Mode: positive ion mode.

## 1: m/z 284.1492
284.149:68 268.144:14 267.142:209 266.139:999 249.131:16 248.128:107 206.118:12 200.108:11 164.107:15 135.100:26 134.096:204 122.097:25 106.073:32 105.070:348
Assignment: Likely formula C14H21NO5 ([M+H]+, ion C14H22NO5+). (p = 1.00). Retention time: 0.8 min.
Ranked candidates for C14H21NO5 [M+H]+: 3,4,5,6-tetrahydroxy-2-(2-phenylethylamino)hexanal, O=CC(NCCc1ccccc1)C(O)C(O)C(O)CO: 14%; OCC1OC(O)(CNCCc2ccccc2)C(O)C1O (in silico): 5%; OC1COC(O)(CNCCc2ccccc2)C(O)C1O (in silico): 5%; OCC1(O)OC(CNCCc2ccccc2)C(O)C1O: 3%; something else: 73%

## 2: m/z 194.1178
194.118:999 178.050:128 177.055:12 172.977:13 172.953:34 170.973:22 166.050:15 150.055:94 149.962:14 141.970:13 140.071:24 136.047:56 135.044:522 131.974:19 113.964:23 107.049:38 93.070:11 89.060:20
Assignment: Ion formula C11H16NO2+; adduct and structure open. (p = 0.98). Retention time: 1.3 min.

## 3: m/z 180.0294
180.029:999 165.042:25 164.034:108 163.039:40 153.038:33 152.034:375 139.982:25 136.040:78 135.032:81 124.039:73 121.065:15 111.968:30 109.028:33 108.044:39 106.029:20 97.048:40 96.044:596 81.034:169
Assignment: Ion formula C8H6NO4+; adduct and structure open. (p = 0.98). Retention time: 0.8 min.
Ranked candidates: 7-hydroxy-4H-1,4-benzoxazine-2,3-dione, O=c1[nH]c2ccc(O)cc2oc1=O as [M+H]+: 9%; TRIBOA, O=C1C(O)Oc2cc(O)ccc2N1O as [M+H-H2O]+: 6%; something else: 85%

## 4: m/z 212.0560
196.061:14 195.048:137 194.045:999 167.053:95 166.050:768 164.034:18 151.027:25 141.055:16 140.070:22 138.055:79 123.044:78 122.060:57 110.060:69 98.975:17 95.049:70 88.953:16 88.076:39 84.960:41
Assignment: Ion formula C9H10NO5+; adduct and structure open. (p = 1.00). Retention time: 1.8 min.

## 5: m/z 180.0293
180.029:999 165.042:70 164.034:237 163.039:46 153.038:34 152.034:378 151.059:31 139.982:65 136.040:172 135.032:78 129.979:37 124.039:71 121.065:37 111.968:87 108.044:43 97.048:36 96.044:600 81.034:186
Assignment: Ion formula C8H6NO4+; adduct and structure open. (p = 0.98). Retention time: 0.7 min.
Ranked candidates: 7-hydroxy-4H-1,4-benzoxazine-2,3-dione, O=c1[nH]c2ccc(O)cc2oc1=O as [M+H]+: 9%; TRIBOA, O=C1C(O)Oc2cc(O)ccc2N1O as [M+H-H2O]+: 6%; something else: 85%

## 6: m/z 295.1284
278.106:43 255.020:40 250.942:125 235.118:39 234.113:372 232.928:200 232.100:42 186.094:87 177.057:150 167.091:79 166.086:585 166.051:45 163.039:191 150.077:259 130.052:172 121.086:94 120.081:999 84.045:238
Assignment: Tentative: Glutamylphenylalanine (C14H18N2O5, [M+H]+), NC(CCC(=O)NC(Cc1ccccc1)C(=O)O)C(=O)O, or a close isomer. Retention time: 1.6 min.

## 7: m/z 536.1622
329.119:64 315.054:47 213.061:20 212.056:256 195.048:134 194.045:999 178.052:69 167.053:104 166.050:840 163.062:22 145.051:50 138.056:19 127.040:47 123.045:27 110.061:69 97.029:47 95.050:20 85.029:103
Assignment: Likely formula C21H29NO15 ([M+H]+, ion C21H30NO15+). Likely class: Benzoxazines. (p = 0.98). Retention time: 1.8 min.
Ranked candidates for C21H29NO15 [M+H]+: DIBOA dihexose, COc1ccc2c(c1)OC(OC1OC(CO)C(O)C(OC3OC(CO)C(O)C(O)C3O)C1O)C(=O)N2O: 14%; COc1ccc2c(c1)OC(OC1OC(CO)C(OC3OC(CO)C(O)C(O)C3O)C(O)C1O)C(=O)N2O (in silico): 4%; something else: 82%

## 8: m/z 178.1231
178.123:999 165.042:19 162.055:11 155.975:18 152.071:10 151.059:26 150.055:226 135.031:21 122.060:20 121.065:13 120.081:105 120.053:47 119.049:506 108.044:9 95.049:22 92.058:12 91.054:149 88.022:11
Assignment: Ion formula C11H16NO+; adduct and structure open. (p = 0.96). Retention time: 1.4 min.
Ranked candidates for C11H16NO [M]+: [(E)-2-(4-hydroxyphenyl)ethenyl]-trimethylazanium, C[N+](C)(C)C=Cc1ccc(O)cc1: 30%; something else: 70%

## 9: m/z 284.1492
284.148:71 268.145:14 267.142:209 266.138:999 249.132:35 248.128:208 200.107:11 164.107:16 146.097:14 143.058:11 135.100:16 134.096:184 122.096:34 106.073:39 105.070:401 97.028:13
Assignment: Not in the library, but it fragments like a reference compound (OCC(O)C(O)C(O)C(CO)NCCc1ccccc1) offset by -2.0157 = -H2. So [M+H]+ of C14H21NO5. Probably two fewer hydrogens (one more ring or double bond); the site is not known. The scaffold is a hypothesis. Retention time: 0.9 min.

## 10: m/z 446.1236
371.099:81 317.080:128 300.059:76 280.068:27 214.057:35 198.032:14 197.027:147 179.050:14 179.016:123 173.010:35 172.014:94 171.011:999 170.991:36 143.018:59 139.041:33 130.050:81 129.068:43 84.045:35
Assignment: Likely formula C17H23N3O9S ([M+H]+, ion C17H24N3O9S+). (p = 1.00). Retention time: 1.5 min.
Ranked candidates for C17H23N3O9S [M+H]+: COc1cc(O)cc(SCC(NC(=O)CCC(N)C(=O)O)C(=O)NCC(=O)O)c1O: 7%; Cc1c(O)cc(O)c(O)c1SCC(NC(=O)CCC(N)C(=O)O)C(=O)NCC(=O)O (in silico): 4%; Cc1cc(O)c(O)c(O)c1SCC(NC(=O)CCC(N)C(=O)O)C(=O)NCC(=O)O (in silico): 4%; Cc1c(SCC(NC(=O)CCC(N)C(=O)O)C(=O)NCC(=O)O)cc(O)c(O)c1O (in silico): 3%; something else: 82%

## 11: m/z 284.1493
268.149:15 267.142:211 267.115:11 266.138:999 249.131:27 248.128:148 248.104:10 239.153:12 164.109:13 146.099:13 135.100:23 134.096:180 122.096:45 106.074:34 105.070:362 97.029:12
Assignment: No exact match. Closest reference: a known compound, OCC(O)C(O)C(O)C(CO)NCCc1ccccc1 ([M+H]+ 286.1649), shifted by -2.0157 (-H2). Ion C14H22NO5+, neutral C14H21NO5. Reads as two fewer hydrogens (one more ring or double bond). The link is tentative. Retention time: 1.0 min.

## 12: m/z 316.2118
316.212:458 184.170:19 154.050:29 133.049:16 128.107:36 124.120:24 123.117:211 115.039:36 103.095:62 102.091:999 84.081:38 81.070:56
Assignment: Likely formula C16H29NO5 ([M+H]+, ion C16H30NO5+). Likely class: Fatty Acyls. (p = 0.92). Retention time: 1.7 min.
Ranked candidates for C16H29NO5 [M+H]+: COC(=O)CCC(=O)OCCN1C(C)(C)CC(O)CC1(C)C: 11%; CC1(C)CC(OC(=O)CCCC(=O)O)CC(C)(C)N1CCO (in silico): 3%; COC(=O)CCC(=O)OC1CC(C)(C)N(CCO)C(C)(C)C1 (in silico): 3%; something else: 83%

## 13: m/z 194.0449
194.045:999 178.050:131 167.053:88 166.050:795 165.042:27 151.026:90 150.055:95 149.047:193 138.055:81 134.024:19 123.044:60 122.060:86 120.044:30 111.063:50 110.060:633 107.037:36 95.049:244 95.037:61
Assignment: Ion formula C9H8NO4+; adduct and structure open. May be an in-source fragment. (p = 1.00). Retention time: 2.0 min.

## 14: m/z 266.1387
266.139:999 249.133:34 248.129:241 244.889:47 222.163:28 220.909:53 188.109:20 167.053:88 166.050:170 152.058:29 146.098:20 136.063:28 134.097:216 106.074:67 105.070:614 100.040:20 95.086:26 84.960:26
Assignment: Ion formula C14H20NO4+; adduct and structure open. (p = 0.99). Retention time: 0.9 min.

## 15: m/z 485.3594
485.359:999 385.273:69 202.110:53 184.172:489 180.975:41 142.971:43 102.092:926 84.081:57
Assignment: Likely formula C26H48N2O6 ([M+H]+, ion C26H49N2O6+). (p = 0.96). Retention time: 1.3 min.
Ranked candidates for C26H48N2O6 [M+H]+: CC1(C)CC(OC(=O)CCC(=O)OC2CC(C)(C)N(CCO)C(C)(C)C2)CC(C)(C)N1CCO: 49%; CCON1C(C)(C)CC(OC(=O)CCC(=O)OC2CC(C)(C)N(OCC)C(C)(C)C2)CC1(C)C: 5%; something else: 46%

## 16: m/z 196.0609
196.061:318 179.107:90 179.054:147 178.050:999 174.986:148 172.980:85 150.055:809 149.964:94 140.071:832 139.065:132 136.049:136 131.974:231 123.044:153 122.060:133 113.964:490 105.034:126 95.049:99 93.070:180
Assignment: Likely formula C9H9NO4 ([M+H]+, ion C9H10NO4+). (p = 0.96). Retention time: 1.8 min.
Ranked candidates for C9H9NO4 [M+H]+: 2-Hydroxy-7-methoxy-2H-1,4-benzoxazin-3(4H)-one, COc1ccc2c(c1)OC(O)C(=O)N2: 42%; something else: 58%

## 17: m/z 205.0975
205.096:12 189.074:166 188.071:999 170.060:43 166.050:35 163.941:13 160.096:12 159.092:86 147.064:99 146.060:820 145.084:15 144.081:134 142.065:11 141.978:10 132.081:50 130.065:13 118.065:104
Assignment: C11H12N2O2, seen as [M+H]+. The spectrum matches Tryptophan, NC(Cc1c[nH]c2ccccc12)C(=O)O (MSI level 2). The spectrum does not separate it from O=C(O)CNCc1c[nH]c2ccccc12. Class: Organoheterocyclic compounds / Indoles and derivatives. Retention time: 1.0 min.

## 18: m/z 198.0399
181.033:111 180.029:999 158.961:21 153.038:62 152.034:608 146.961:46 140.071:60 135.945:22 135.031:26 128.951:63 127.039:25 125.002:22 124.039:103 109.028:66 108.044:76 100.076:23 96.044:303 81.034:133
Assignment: Ion formula C8H8NO5+; adduct and structure open. (p = 1.00). Retention time: 0.8 min.

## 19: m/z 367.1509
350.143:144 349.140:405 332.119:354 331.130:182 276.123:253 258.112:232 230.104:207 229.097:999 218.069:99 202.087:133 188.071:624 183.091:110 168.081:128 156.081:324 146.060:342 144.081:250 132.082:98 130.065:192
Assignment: [M+H]+ of C17H22N2O7. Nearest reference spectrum 1-beta-D-Glucopyranosyl-L-tryptophan, NC(Cc1cn(C2OC(CO)C(O)C(O)C2O)c2ccccc12)C(=O)O; the fit is partial, so an isomer is as likely. Retention time: 1.0 min.

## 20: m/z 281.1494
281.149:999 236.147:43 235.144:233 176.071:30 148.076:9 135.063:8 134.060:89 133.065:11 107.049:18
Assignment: Best ion formula, uncertain: C14H21N2O4+. Likely class: Carboxylic acids and derivatives. (p = 0.90). Retention time: 0.7 min.
Ranked candidates for C14H20N2O4 [M+H]+: CCC(C)C(N=Cc1c(CO)cnc(C)c1O)C(=O)O: 17%; Val-Tyr, CC(C)C(N)C(=O)NC(Cc1ccc(O)cc1)C(=O)O: 3%; something else: 80%

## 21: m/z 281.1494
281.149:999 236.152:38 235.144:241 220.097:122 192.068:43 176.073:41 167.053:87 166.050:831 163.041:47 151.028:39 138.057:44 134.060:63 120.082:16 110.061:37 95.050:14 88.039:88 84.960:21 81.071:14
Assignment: Best ion formula, uncertain: C14H21N2O4+. (p = 0.68). Retention time: 0.8 min.

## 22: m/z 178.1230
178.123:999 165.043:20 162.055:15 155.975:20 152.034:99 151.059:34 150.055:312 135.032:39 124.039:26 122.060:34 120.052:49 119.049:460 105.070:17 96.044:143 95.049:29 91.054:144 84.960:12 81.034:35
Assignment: Ion formula C11H16NO+; adduct and structure open. (p = 0.96). Retention time: 1.0 min.
Ranked candidates for C11H16NO [M]+: [(E)-2-(4-hydroxyphenyl)ethenyl]-trimethylazanium, C[N+](C)(C)C=Cc1ccc(O)cc1: 30%; something else: 70%

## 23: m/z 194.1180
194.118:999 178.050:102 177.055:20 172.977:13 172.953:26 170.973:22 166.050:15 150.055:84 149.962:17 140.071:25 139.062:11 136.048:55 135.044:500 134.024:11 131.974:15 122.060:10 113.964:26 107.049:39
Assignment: Ion formula C11H16NO2+; adduct and structure open. (p = 0.98). Retention time: 1.3 min.

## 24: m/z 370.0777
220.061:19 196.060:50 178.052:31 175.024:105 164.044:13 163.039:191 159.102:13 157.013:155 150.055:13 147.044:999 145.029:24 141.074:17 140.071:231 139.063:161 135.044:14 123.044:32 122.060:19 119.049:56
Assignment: The ion is best explained as C15H16NO10+. Retention time: 1.7 min.

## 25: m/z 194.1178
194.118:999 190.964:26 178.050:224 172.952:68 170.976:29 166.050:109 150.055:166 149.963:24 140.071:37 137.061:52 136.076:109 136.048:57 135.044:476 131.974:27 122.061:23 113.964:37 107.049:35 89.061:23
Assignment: Ion formula C11H16NO2+; adduct and structure open. (p = 0.98). Retention time: 0.7 min.

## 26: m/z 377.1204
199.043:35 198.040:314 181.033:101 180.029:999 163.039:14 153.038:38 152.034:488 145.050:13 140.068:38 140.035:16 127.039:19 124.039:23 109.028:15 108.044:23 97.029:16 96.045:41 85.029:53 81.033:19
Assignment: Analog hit: HMBOA + O-Hex | COc1ccc2c(c1)OC(OC1OC(CO)C(O)C(O)C1O)C(=O)N2 | [M+NH4]+ | delta +1.9793 | +O -CH2. Formula C14H17NO10, [M+NH4]+. The formula is firmer than the structure. Retention time: 0.8 min.

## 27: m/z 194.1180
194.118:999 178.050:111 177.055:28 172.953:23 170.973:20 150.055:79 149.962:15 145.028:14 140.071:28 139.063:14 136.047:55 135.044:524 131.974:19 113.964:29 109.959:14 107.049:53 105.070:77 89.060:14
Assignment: Ion formula C11H16NO2+; adduct and structure open. (p = 0.98). Retention time: 1.4 min.

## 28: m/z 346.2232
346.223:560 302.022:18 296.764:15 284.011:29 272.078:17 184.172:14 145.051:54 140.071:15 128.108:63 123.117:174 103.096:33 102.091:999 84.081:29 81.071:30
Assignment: Likely formula C17H31NO6 ([M+H]+, ion C17H32NO6+). (p = 0.99). Retention time: 1.2 min.
Ranked candidates for C17H31NO6 [M+H]+: CC1(C)CC(OC(=O)CCC(=O)OCCO)CC(C)(C)N1CCO (in silico): 16%; CC1(C)CC(OCCOC(=O)CCC(=O)O)CC(C)(C)N1CCO (in silico): 5%; something else: 79%

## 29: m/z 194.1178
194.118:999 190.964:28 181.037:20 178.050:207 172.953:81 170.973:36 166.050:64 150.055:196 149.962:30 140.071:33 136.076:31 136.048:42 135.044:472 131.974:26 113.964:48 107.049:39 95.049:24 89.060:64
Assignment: Ion formula C11H16NO2+; adduct and structure open. (p = 0.98). Retention time: 0.6 min.

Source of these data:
Sample origin: Zea mays
Acquired on: Q-Exactive
Preparation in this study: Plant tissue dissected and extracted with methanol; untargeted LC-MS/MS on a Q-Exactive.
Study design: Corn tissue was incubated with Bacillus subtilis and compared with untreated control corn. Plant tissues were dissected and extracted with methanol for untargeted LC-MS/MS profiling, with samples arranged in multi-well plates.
This injection: extract: methanol; treatment: untreated control; material: corn plant tissue
Dataset: Corn-Bacillus Interaction V
